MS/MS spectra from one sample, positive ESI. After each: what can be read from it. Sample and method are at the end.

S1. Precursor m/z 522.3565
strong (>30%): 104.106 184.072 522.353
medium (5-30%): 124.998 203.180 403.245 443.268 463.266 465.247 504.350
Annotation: Level 3: LPC 18:1 | C26H52NO7P | [M+H]+. tR 6.0 min.
Peak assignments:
104.106 = C5H14NO+
124.998 = C2H6O4P+
184.072 = C5H15NO4P+
522.353 = C26H53NO7P+ (precursor)

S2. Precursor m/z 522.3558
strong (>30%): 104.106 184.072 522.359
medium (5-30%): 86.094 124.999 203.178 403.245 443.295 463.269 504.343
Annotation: Level 3: LPC 18:1 | C26H52NO7P | [M+H]+. The chain is known only by its carbons and double bonds. tR 6.0 min.
Peak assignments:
104.106 = C5H14NO+
124.999 = C2H6O4P+
184.072 = C5H15NO4P+
203.178 = C15H23+
504.343 = C26H51NO6P+ (H2O lost)

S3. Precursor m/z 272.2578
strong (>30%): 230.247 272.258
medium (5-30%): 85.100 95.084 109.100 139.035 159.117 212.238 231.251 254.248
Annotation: The ion is C16H34NO2+. Estimated probability 0.98. tR 6.0 min.
Peak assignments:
85.100 = C6H13+
109.100 = C8H13+
230.247 = C14H32NO+ (C2H2O lost)
272.258 = C16H34NO2+ (precursor)

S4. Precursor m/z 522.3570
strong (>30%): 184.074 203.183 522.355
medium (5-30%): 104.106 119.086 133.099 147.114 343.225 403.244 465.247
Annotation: LPC 18:1, C26H52NO7P, [M+H]+; lysophosphatidylcholine by its class-specific fragments. tR 6.0 min.
Peak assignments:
104.106 = C5H14NO+
119.086 = C9H11+
522.355 = C26H53NO7P+ (precursor)

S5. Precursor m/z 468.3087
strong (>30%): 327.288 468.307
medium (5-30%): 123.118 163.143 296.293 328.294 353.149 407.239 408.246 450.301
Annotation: Lipid: LPE 17:0 (C22H46NO7P, [M+H]+). tR 6.0 min.
Peak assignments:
296.293 = C19H38NO+
327.288 = C20H39O3+
468.307 = C22H47NO7P+ (precursor)

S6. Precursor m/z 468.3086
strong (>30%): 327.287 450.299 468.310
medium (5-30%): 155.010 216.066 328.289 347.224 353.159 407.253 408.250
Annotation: LPE 17:0, C22H46NO7P, [M+H]+; lysophosphatidylethanolamine by its class-specific fragments. tR 6.0 min.
Peak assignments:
155.010 = C3H8O5P+
327.287 = C20H39O3+
407.253 = C20H40O6P+ (C2H7NO lost)
408.250 = C19H39NO6P+ (C3H8O lost)
468.310 = C22H47NO7P+ (precursor)

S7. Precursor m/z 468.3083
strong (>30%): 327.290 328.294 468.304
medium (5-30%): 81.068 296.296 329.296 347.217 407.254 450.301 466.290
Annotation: Level 3: LPE 17:0 | C22H46NO7P | [M+H]+. tR 6.1 min.
Peak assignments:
407.254 = C20H40O6P+ (C2H7NO lost)
468.304 = C22H47NO7P+ (precursor)

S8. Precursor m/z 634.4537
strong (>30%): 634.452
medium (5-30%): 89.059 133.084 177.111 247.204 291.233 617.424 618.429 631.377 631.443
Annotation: The ion is C33H64NO10+. Estimated probability 0.92. tR 6.4 min.
Peak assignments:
89.059 = C4H9O2+
133.084 = C6H13O3+
177.111 = C8H17O4+
247.204 = C17H27O+
617.424 = C33H61O10+ (NH3 lost)
634.452 = C33H64NO10+ (precursor)

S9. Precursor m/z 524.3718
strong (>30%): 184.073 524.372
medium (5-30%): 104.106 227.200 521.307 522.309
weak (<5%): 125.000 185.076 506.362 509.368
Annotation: LPC 18:0, C26H54NO7P, [M+H]+; lysophosphatidylcholine by its class-specific fragments. tR 6.4 min.
Peak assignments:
104.106 = C5H14NO+
125.000 = C2H6O4P+
184.073 = C5H15NO4P+
227.200 = C14H27O2+
524.372 = C26H55NO7P+ (precursor)

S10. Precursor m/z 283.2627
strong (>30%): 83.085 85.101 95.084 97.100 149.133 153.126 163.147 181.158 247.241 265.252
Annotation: The ion is C18H35O2+. Estimated probability 1.00. tR 6.4 min.
Peak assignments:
83.085 = C6H11+
85.101 = C6H13+
95.084 = C7H11+
97.100 = C7H13+
149.133 = C11H17+
153.126 = C10H17O+
181.158 = C12H21O+
247.241 = C18H31+ (2 H2O lost)
265.252 = C18H33O+ (H2O lost)

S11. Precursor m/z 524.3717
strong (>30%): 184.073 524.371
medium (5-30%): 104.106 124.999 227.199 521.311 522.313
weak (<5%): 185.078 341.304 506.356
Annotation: LPC 18:0, C26H54NO7P, [M+H]+; lysophosphatidylcholine by its class-specific fragments. tR 6.4 min.
Peak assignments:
104.106 = C5H14NO+
124.999 = C2H6O4P+
184.073 = C5H15NO4P+
227.199 = C14H27O2+
341.304 = C21H41O3+
506.356 = C26H53NO6P+ (H2O lost)
524.371 = C26H55NO7P+ (precursor)

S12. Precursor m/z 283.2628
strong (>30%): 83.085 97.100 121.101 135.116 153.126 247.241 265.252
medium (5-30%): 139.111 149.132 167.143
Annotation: The ion is C18H35O2+. Estimated probability 1.00. tR 6.4 min.
Peak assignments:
83.085 = C6H11+
97.100 = C7H13+
121.101 = C9H13+
135.116 = C10H15+
139.111 = C9H15O+
149.132 = C11H17+
153.126 = C10H17O+
167.143 = C11H19O+
247.241 = C18H31+ (2 H2O lost)
265.252 = C18H33O+ (H2O lost)

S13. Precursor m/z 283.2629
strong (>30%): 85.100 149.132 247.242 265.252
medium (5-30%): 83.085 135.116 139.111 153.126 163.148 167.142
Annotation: The ion is C18H35O2+. Estimated probability 1.00. tR 6.4 min.
Peak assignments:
83.085 = C6H11+
85.100 = C6H13+
135.116 = C10H15+
139.111 = C9H15O+
149.132 = C11H17+
153.126 = C10H17O+
167.142 = C11H19O+
265.252 = C18H33O+ (H2O lost)

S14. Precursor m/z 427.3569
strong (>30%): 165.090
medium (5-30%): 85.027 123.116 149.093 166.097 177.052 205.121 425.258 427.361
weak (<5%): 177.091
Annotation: Ion C29H47O2+, likely [M+H]+ of C29H46O2; structure open. Estimated probability 0.95. tR 6.5 min.
Candidates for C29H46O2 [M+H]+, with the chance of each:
0.30 CC(C)=CCCC(C)=CCCC(C)CCCC1(C)CCc2c(C)c(O)c(C)c(C)c2O1
0.05 C=CC(C(C)CCC=C(C)CCCC(C)C)C1(C)CCc2c(C)c(O)c(C)c(C)c2O1
0.04 Cc1c(C)c2c(c(C)c1O)CCC(C)(CCCC(C)CC=CC(C)C=CCC(C)C)O2
0.03 CC(C)=CCCC(C)CCCC(C)=CCCC1(C)CCc2c(C)c(O)c(C)c(C)c2O1 (in silico)
0.58 not listed
Peak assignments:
123.116 = C9H15+
165.090 = C10H13O2+
166.097 = C10H14O2+•
205.121 = C13H17O2+

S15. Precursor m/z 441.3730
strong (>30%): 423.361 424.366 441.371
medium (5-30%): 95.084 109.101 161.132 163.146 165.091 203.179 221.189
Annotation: The ion is C30H49O2+. Estimated probability 1.00. tR 6.6 min.
Peak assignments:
109.101 = C8H13+
161.132 = C12H17+
163.146 = C12H19+
165.091 = C10H13O2+
203.179 = C15H23+
221.189 = C15H25O+
423.361 = C30H47O+ (H2O lost)
424.366 = C30H48O+•
441.371 = C30H49O2+ (precursor)

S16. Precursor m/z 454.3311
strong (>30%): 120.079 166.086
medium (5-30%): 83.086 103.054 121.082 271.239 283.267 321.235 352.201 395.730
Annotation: Ion C29H44NO3+, likely [M+H]+ of C29H43NO3; structure open. Likely class: Carboxylic acids and derivatives. Estimated probability 0.97. tR 7.4 min.
Peak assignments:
103.054 = C8H7+
166.086 = C9H12NO2+
271.239 = C20H31+
352.201 = C23H28O3+•

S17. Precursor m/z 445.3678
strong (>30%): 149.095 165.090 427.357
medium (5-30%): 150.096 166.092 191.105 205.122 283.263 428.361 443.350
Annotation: The ion is C29H49O3+. Estimated probability 0.96. tR 7.4 min.
Peak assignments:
149.095 = C10H13O+
165.090 = C10H13O2+
191.105 = C12H15O2+
205.122 = C13H17O2+
427.357 = C29H47O2+ (H2O lost)

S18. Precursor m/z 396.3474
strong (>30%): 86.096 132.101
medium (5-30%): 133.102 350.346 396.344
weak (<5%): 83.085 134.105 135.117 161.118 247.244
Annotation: Lipid FA 18:1 amide of leucine (C24H45NO3, [M+H]+), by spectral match. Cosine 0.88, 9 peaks. tR 7.6 min.
Peak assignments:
83.085 = C6H11+
86.096 = C5H12N+
132.101 = C6H14NO2+
135.117 = C10H15+
396.344 = C24H46NO3+ (precursor)

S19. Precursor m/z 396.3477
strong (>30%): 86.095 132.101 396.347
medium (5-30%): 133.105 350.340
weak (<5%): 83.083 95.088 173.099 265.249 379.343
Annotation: FA 18:1 amide of leucine, C24H45NO3, [M+H]+ (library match). tR 7.7 min.
Peak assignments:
86.095 = C5H12N+
132.101 = C6H14NO2+
350.340 = C23H44NO+ (CH2O2 lost)
396.347 = C24H46NO3+ (precursor)

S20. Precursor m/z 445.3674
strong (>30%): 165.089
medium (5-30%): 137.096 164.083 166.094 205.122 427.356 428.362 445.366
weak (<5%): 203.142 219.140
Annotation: The ion is C29H49O3+. Likely class: Prenol lipids. Estimated probability 1.00. tR 8.2 min.
Peak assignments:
137.096 = C9H13O+
165.089 = C10H13O2+
205.122 = C13H17O2+
427.356 = C29H47O2+ (H2O lost)
428.362 = C29H48O2+•
445.366 = C29H49O3+ (precursor)

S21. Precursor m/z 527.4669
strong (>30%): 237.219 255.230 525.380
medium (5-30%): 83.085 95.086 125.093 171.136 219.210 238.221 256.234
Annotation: The ion is C32H63O5+. Estimated probability 0.93. tR 8.6 min.
Peak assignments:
83.085 = C6H11+
171.136 = C10H19O2+
219.210 = C16H27+
237.219 = C16H29O+
255.230 = C16H31O2+

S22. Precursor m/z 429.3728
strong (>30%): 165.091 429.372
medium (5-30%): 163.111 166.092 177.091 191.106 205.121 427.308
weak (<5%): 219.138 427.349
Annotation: The ion is C29H49O2+. Estimated probability 0.98. tR 9.1 min.
Candidates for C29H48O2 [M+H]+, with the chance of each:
0.26 Cc1c(C)c2c(c(C)c1O)CCC(C)(C=CCC(C)CCCC(C)CCCC(C)C)O2
0.74 not listed
Peak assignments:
163.111 = C11H15O+
165.091 = C10H13O2+
177.091 = C11H13O2+
191.106 = C12H15O2+
205.121 = C13H17O2+
429.372 = C29H49O2+ (precursor)

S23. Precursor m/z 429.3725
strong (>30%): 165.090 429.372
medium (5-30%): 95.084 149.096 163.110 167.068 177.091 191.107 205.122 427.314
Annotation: The ion is C29H49O2+. Estimated probability 0.98. tR 9.3 min.
Peak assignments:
95.084 = C7H11+
149.096 = C10H13O+
163.110 = C11H15O+
165.090 = C10H13O2+
177.091 = C11H13O2+
205.122 = C13H17O2+
429.372 = C29H49O2+ (precursor)

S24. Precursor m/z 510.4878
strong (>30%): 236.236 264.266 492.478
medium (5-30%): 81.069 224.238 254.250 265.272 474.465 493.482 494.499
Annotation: Level 3: Cer 32:1;O2 | C32H63NO3 | [M+H]+. tR 9.3 min.
Peak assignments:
81.069 = C6H9+
236.236 = C16H30N+
264.266 = C18H34N+
474.465 = C32H60NO+ (2 H2O lost)

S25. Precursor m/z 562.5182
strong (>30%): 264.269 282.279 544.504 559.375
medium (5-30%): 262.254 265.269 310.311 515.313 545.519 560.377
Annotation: Level 3: Cer 18:1;O2/18:2 | C36H67NO3 | [M+H]+. Double-bond positions are not determined. tR 9.5 min.
Peak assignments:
282.279 = C18H36NO+
544.504 = C36H66NO2+ (H2O lost)

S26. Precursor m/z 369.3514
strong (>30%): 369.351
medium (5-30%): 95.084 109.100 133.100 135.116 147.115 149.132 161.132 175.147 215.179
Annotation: The ion is C27H45+. Estimated probability 1.00. tR 9.6 min.
Peak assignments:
95.084 = C7H11+
109.100 = C8H13+
133.100 = C10H13+
135.116 = C10H15+
147.115 = C11H15+
149.132 = C11H17+
161.132 = C12H17+
175.147 = C13H19+
369.351 = C27H45+ (precursor)

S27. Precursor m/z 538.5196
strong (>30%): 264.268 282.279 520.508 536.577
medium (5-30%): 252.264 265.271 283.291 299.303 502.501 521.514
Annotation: Level 3: Cer 18:1;O2/16:0 | C34H67NO3 | [M+H]+. tR 9.8 min.
Peak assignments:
264.268 = C18H34N+
282.279 = C18H36NO+
520.508 = C34H66NO2+ (H2O lost)

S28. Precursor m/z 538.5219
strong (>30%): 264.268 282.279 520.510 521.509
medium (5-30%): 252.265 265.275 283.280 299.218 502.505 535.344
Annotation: Lipid: Cer 18:1;O2/16:0 (C34H67NO3, [M+H]+). Double-bond positions are not determined. tR 9.8 min.
Peak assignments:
264.268 = C18H34N+

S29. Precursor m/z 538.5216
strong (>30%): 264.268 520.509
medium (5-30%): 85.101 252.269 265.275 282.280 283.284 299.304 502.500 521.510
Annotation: ceramide; Cer 18:1;O2/16:0; C34H67NO3; [M+H]+. Double-bond positions are not determined. tR 9.8 min.
Peak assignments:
85.101 = C6H13+

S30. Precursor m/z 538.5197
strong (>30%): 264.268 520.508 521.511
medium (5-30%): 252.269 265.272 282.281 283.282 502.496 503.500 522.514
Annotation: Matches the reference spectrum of Cer 18:1;O2/16:0: C34H67NO3, ion [M+H]+. tR 9.9 min.
Peak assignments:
264.268 = C18H34N+
502.496 = C34H64NO+ (2 H2O lost)
520.508 = C34H66NO2+ (H2O lost)

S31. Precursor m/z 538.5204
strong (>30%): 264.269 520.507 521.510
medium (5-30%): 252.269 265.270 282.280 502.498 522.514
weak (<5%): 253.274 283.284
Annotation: [M+H]+ of Cer 18:1;O2/16:0, C34H67NO3 (rule-based lipid annotation). tR 9.9 min.
Peak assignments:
520.507 = C34H66NO2+ (H2O lost)

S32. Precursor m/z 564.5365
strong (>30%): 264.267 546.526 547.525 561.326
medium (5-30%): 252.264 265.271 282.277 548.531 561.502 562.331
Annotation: Level 3: Cer 18:1;O2/18:1 | C36H69NO3 | [M+H]+. tR 9.9 min.
Peak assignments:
264.267 = C18H34N+
282.277 = C18H36NO+

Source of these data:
Species: Homo sapiens
Acquired on: maXis
Study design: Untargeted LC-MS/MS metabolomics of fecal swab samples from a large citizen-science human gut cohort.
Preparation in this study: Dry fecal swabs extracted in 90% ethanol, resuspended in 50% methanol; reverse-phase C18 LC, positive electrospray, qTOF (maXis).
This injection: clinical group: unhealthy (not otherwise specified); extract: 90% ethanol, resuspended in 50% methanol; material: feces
Title: AmericanGut3K dataset
MassIVE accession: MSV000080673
